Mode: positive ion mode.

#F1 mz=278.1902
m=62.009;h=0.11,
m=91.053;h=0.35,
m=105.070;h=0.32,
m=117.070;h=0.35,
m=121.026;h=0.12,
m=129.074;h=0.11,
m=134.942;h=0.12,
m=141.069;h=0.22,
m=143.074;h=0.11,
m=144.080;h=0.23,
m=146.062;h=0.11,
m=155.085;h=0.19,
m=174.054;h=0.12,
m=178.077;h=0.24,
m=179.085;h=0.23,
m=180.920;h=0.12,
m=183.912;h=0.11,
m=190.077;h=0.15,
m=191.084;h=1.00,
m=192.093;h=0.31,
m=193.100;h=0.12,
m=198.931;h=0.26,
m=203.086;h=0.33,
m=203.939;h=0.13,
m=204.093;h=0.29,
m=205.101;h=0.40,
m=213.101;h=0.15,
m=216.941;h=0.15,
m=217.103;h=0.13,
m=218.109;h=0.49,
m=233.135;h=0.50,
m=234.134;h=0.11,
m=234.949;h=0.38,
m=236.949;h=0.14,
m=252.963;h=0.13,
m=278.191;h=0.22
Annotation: The ion is C20H24N+. (p = 1.00). Observed at 77 s.
Assigned peaks: 91.053 C7H7+; 105.070 C8H9+; 117.070 C9H9+; 141.069 C11H9+; 144.080 C10H10N+; 155.085 C12H11+; 179.085 C14H11+ loss of C6H13N; 191.084 C15H11+ loss of C5H13N; 193.100 C15H13+ loss of C5H11N; 205.101 C16H13+ loss of C4H11N; 278.191 C20H24N+ precursor

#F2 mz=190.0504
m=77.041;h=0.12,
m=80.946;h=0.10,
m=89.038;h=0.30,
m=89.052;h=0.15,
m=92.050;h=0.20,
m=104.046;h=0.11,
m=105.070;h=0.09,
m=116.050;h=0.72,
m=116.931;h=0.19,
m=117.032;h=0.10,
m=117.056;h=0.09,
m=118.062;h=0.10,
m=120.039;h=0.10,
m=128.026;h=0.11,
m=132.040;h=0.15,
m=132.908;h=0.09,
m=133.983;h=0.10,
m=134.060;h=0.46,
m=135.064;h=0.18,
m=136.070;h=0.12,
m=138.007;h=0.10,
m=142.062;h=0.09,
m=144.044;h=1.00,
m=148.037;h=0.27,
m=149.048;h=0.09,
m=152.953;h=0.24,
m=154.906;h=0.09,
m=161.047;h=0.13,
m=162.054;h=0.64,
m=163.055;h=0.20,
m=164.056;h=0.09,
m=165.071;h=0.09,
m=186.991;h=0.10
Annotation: The ion is C10H8NO3+. (p = 1.00). Observed at 94 s.
Assigned peaks: 89.038 C7H5+; 92.050 C6H6N+ loss of C4H2O3; 116.050 C8H6N+ loss of C2H2O3; 134.060 C8H8NO+ loss of C2O2; 144.044 C9H6NO+ loss of CH2O2; 162.054 C9H8NO2+ loss of CO

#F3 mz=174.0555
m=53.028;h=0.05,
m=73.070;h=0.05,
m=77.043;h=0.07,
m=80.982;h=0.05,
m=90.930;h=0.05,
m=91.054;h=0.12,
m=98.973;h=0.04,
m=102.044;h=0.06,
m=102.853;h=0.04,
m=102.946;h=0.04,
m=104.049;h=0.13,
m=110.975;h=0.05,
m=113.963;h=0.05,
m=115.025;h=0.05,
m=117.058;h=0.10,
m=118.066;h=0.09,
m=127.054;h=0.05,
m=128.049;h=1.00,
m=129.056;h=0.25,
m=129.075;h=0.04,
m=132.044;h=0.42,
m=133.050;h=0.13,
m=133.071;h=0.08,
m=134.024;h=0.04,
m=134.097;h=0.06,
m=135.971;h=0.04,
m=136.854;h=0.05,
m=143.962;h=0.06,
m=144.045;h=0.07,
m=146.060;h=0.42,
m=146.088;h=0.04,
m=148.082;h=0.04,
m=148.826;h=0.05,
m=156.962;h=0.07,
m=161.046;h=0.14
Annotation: The ion is C10H8NO2+. (p = 1.00). Observed at 153 s.
Assigned peaks: 91.054 C7H7+ loss of C3HNO2; 104.049 C7H6N+ loss of C3H2O2; 118.066 C8H8N+ loss of C2O2; 128.049 C9H6N+ loss of CH2O2; 132.044 C8H6NO+ loss of C2H2O; 134.024 C7H4NO2+ loss of C3H4; 144.045 C9H6NO+ loss of CH2O; 146.060 C9H8NO+ loss of CO

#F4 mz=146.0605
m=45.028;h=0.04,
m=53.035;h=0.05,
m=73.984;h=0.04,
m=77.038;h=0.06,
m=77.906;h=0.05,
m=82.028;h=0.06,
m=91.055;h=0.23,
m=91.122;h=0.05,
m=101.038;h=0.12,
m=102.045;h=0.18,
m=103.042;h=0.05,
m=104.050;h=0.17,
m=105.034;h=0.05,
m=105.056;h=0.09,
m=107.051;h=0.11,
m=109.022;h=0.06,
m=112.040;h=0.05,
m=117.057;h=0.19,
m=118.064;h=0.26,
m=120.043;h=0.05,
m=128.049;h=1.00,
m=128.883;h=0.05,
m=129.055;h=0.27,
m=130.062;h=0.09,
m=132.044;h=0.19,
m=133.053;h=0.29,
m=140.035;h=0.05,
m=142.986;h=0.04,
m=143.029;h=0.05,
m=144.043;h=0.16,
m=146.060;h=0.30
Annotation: The ion is C9H8NO+. (p = 1.00). Observed at 153 s.
Assigned peaks: 77.038 C6H5+ loss of C3H3NO; 82.028 C4H4NO+ loss of C5H4; 91.055 C7H7+ loss of C2HNO; 101.038 C8H5+ loss of CH3NO; 104.050 C7H6N+ loss of C2H2O; 105.034 C7H5O+ loss of C2H3N; 118.064 C8H8N+ loss of CO; 120.043 C7H6NO+ loss of C2H2; 128.049 C9H6N+ loss of H2O; 132.044 C8H6NO+ loss of CH2; 146.060 C9H8NO+ precursor

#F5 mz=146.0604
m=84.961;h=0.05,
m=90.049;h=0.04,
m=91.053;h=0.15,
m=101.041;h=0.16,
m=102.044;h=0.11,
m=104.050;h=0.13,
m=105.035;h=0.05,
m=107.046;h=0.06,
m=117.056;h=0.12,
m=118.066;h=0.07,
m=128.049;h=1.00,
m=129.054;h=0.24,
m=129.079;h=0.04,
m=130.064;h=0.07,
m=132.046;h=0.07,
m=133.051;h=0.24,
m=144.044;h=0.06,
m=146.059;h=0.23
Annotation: The ion is C9H8NO+. May be an in-source fragment. (p = 1.00). Observed at 154 s.
Assigned peaks: 91.053 C7H7+ loss of C2HNO; 104.050 C7H6N+ loss of C2H2O; 118.066 C8H8N+ loss of CO; 128.049 C9H6N+ loss of H2O; 146.059 C9H8NO+ precursor

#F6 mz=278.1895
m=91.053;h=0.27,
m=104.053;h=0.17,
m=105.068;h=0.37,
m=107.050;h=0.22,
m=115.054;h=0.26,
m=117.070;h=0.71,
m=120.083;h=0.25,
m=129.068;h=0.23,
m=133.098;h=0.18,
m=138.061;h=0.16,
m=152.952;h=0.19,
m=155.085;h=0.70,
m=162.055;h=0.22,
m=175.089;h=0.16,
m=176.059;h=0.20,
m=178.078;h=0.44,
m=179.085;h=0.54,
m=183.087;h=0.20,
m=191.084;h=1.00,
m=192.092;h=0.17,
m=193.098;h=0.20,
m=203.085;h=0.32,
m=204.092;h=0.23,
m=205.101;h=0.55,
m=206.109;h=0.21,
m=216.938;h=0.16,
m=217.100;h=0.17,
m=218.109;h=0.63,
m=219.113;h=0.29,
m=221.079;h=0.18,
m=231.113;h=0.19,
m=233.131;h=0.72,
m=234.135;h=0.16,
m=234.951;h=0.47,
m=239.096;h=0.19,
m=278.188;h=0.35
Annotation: The ion is C20H24N+. Likely class: Dibenzocycloheptenes. (p = 1.00). Observed at 177 s.
Assigned peaks: 91.053 C7H7+; 105.068 C8H9+; 115.054 C9H7+; 117.070 C9H9+; 155.085 C12H11+; 179.085 C14H11+ loss of C6H13N; 191.084 C15H11+ loss of C5H13N; 205.101 C16H13+ loss of C4H11N; 233.131 C18H17+ loss of C2H7N; 278.188 C20H24N+ precursor

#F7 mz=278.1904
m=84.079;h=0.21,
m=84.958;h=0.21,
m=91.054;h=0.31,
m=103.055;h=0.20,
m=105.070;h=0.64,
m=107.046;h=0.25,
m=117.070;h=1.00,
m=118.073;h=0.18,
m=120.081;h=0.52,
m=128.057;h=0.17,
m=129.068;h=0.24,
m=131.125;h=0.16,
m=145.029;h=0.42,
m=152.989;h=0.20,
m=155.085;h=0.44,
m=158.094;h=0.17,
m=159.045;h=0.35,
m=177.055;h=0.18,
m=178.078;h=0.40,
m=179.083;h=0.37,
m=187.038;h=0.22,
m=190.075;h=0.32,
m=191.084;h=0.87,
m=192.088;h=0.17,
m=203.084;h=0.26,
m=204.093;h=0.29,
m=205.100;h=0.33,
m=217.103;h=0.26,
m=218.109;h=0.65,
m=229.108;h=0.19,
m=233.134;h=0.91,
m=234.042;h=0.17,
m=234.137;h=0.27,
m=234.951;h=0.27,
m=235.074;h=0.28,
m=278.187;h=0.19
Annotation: The ion is C20H24N+. (p = 0.99). Observed at 187 s.
Assigned peaks: 91.054 C7H7+; 103.055 C8H7+; 105.070 C8H9+; 117.070 C9H9+; 120.081 C8H10N+; 129.068 C10H9+; 155.085 C12H11+; 191.084 C15H11+ loss of C5H13N; 205.100 C16H13+ loss of C4H11N; 233.134 C18H17+ loss of C2H7N; 278.187 C20H24N+ precursor

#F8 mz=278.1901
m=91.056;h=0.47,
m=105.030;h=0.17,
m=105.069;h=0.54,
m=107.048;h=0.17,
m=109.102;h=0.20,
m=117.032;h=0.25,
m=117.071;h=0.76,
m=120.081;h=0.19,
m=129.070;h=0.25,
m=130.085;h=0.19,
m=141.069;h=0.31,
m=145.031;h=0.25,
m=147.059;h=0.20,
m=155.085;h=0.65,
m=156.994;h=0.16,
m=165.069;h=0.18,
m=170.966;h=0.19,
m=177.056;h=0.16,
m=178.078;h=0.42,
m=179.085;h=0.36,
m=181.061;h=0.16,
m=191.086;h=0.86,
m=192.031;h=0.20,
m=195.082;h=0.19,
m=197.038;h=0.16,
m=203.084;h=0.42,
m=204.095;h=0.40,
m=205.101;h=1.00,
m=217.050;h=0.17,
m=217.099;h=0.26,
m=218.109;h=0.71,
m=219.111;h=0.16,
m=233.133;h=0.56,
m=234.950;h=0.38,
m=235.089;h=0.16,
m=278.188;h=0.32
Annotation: The ion is C20H24N+. Likely class: Dibenzocycloheptenes. (p = 1.00). Observed at 190 s.
Assigned peaks: 91.056 C7H7+; 105.069 C8H9+; 109.102 C8H13+; 117.071 C9H9+; 120.081 C8H10N+; 129.070 C10H9+; 141.069 C11H9+; 155.085 C12H11+; 165.069 C13H9+; 179.085 C14H11+ loss of C6H13N; 191.086 C15H11+ loss of C5H13N; 205.101 C16H13+ loss of C4H11N; 233.133 C18H17+ loss of C2H7N; 278.188 C20H24N+ precursor

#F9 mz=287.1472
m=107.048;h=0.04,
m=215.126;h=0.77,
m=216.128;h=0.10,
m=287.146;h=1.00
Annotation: Likely formula C12H24O6 ([M+Na]+, ion C12H24NaO6+). Likely class: Carboxylic acids and derivatives. (p = 0.94). Observed at 199 s.
Possible structures for C12H24O6 [M+Na]+ (probability): 3-[2-[2-(2-propoxyethoxy)ethoxy]ethoxy]propanoic acid, CCCOCCOCCOCCOCCC(=O)O: 28%; CC(O)COC(C)COC(C)COC(C)C(=O)O (in silico): 4%; CC(C)OCCOCCOCCOCCC(=O)O: 4%; other: 64%

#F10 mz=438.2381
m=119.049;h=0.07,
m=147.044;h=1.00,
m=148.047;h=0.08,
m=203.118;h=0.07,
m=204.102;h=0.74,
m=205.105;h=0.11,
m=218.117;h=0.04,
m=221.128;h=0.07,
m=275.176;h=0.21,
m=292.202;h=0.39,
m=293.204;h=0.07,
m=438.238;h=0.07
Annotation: [M+H]+ of Dicoumaroyl Spermidine (C25H31N3O4); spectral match. O=C(C=Cc1ccc(O)cc1)NCCCCNCCCNC(=O)C=Cc1ccc(O)cc1. Class: Benzenoids / Benzene and substituted derivatives. Observed at 199 s.
Assigned peaks: 119.049 C8H7O+ from *C=Cc1ccc(O)cc1; 147.044 C9H7O2+ coumaroyl acylium; 203.118 C12H15N2O+; 204.102 C12H14NO2+ from *CCCNC(=O)C=Cc1ccc(O)cc1; 221.128 C12H17N2O2+ from *NCCCNC(=O)C=Cc1ccc(O)cc1; 275.176 C16H23N2O2+; 292.202 C16H26N3O2+; 438.238 C25H32N3O4+ precursor

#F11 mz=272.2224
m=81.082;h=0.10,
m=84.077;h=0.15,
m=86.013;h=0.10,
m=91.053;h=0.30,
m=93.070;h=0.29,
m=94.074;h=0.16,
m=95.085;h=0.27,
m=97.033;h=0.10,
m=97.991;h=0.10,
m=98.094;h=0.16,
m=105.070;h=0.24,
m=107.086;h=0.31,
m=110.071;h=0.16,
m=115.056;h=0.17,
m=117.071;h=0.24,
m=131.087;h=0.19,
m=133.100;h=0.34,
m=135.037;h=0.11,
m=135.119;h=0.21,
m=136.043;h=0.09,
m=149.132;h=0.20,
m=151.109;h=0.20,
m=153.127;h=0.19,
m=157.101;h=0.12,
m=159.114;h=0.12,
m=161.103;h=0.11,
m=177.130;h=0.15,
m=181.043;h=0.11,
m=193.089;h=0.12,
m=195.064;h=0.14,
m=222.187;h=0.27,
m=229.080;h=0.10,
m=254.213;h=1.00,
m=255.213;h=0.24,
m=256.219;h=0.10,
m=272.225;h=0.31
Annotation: The ion is C15H30NO3+. (p = 0.90). Observed at 217 s.
Assigned peaks: 91.053 C7H7+; 93.070 C7H9+; 95.085 C7H11+; 105.070 C8H9+; 107.086 C8H11+; 131.087 C10H11+; 133.100 C10H13+; 149.132 C11H17+; 153.127 C10H17O+; 222.187 C14H24NO+ loss of CH6O2; 254.213 C15H28NO2+ loss of H2O

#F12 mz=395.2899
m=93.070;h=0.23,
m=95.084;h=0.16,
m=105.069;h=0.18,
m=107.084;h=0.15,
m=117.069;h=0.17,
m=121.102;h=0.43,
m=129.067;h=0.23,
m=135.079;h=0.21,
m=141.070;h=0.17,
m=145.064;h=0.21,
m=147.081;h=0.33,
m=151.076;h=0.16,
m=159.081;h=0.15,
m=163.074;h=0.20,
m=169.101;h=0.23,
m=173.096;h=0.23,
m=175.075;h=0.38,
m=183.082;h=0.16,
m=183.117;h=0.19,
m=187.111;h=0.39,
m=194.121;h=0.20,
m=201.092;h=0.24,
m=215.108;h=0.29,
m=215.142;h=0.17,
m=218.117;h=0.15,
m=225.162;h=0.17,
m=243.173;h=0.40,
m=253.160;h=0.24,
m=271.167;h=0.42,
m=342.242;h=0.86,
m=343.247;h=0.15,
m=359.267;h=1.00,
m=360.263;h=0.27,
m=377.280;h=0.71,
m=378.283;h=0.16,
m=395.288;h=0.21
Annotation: Likely formula C22H38N2O4 ([M+H]+, ion C22H39N2O4+). (p = 0.87). Observed at 225 s.
Assigned peaks: 93.070 C7H9+; 95.084 C7H11+; 105.069 C8H9+; 117.069 C9H9+; 121.102 C9H13+; 129.067 C5H9N2O2+; 135.079 C9H11O+; 141.070 C11H9+; 145.064 C10H9O+; 147.081 C10H11O+; 151.076 C9H11O2+; 159.081 C11H11O+; 163.074 C10H11O2+; 169.101 C13H13+; 173.096 C12H13O+; 175.075 C11H11O2+; 183.082 C13H11O+; 183.117 C14H15+; 187.111 C13H15O+; 201.092 C13H13O2+; 215.108 C14H15O2+; 215.142 C15H19O+; 271.167 C13H23N2O4+; 342.242 C22H32NO2+ loss of 2 H2O + NH3; 359.267 C22H35N2O2+ loss of 2 H2O; 377.280 C22H37N2O3+ loss of H2O; 395.288 C22H39N2O4+ precursor

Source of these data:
Organism: Mus musculus
Instrument: maXis
Time: day of treatment: d4
Treatment stage: Treatment
Material: feces
Method: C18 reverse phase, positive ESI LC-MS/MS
Treatment: 2FL in drinking water
